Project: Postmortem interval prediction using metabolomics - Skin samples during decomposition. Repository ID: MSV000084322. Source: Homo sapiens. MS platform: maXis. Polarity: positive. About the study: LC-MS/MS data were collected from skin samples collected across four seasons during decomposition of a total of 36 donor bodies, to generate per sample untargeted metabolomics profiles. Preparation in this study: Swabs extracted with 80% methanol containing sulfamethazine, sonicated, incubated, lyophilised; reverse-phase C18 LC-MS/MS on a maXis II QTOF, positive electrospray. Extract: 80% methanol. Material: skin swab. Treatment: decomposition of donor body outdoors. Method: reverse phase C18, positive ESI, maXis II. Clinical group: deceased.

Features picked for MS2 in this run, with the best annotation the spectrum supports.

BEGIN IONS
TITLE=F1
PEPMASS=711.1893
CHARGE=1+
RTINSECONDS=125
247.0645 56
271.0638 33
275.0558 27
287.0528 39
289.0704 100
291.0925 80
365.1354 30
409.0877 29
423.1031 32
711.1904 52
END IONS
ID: C35H35O16+; most likely C35H34O16 as [M+H]+. No structure assigned. Class: Flavonoids. Confidence 0.91.
Structure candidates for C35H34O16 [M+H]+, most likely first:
  Oc1cc(O)c2c(c1)OC(c1ccc(O)c(O)c1)C(OC1OCC(O)C(O)C1O)C2c1c(O)cc(O)c2c1OC(c1ccc(O)c(O)c1)C(O)C2 (in silico) (0.09)
  Oc1cc(O)c2c(c1)OC(c1ccc(O)c(O)c1)C(O)C2c1c(OC2OCC(O)C(O)C2O)cc(O)c2c1OC(c1ccc(O)c(O)c1)C(O)C2 (0.07)
  something else (0.84)
Fragment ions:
  247.0645: C6H15O10+
  271.0638: C8H15O10+
  275.0558: C14H11O6+
  287.0528: C15H11O6+
  289.0704: C15H13O6+
  291.0925: C8H19O11+
  409.0877: C22H17O8+
  423.1031: C23H19O8+
  711.1904: precursor

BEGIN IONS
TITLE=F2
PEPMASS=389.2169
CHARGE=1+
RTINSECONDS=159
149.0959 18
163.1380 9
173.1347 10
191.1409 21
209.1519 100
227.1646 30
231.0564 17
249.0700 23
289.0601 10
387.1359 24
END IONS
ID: C19H33O8+; most likely C19H32O8 as [M+H]+. No structure assigned. Confidence 0.93.
Structure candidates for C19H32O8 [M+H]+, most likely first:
  icariside B5, CC1=CC(=O)CC(C)(C)C1(O)CCC(C)OC1OC(CO)C(O)C(O)C1O (0.21)
  Phlomuroside, CC(C=CC12OC1(C)CC(O)CC2(C)C)OC1OC(CO)C(O)C(O)C1O (0.06)
  9,13-Dihydroxy-4-megastigmen-3-one 9-glucoside, CC(CCC1C(CO)=CC(=O)CC1(C)C)OC1OC(CO)C(O)C(O)C1O (0.04)
  something else (0.69)
Fragment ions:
  149.0959: C10H13O+
  209.1519: C13H21O2+
  227.1646: C13H23O3+

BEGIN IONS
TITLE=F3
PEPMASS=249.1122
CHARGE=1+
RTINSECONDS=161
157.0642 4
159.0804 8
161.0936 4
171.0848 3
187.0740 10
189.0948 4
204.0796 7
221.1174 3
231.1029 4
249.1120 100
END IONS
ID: Composition C14H17O4+; not identified further. Confidence 0.98.
Fragment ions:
  157.0642: C11H9O+ (C3H8O3 lost)
  159.0804: C11H11O+ (C3H6O3 lost)
  187.0740: C12H11O2+ (C2H6O2 lost)
  221.1174: C13H17O3+ (CO lost)
  231.1029: C14H15O3+ (H2O lost)
  249.1120: precursor

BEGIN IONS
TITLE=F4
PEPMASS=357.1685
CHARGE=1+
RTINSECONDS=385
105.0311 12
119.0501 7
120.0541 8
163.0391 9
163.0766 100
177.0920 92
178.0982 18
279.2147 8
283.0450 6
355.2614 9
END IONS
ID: Composition C21H25O5+; not identified further. Confidence 0.91.
Structure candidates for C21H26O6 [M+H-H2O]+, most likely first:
  Hexahydrocurcumin, COc1cc(CCC(=O)CC(O)CCc2ccc(O)c(OC)c2)ccc1O (0.30)
  something else (0.70)
Fragment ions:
  119.0501: C8H7O+
  163.0391: C9H7O3+
  163.0766: C10H11O2+
  177.0920: C11H13O2+
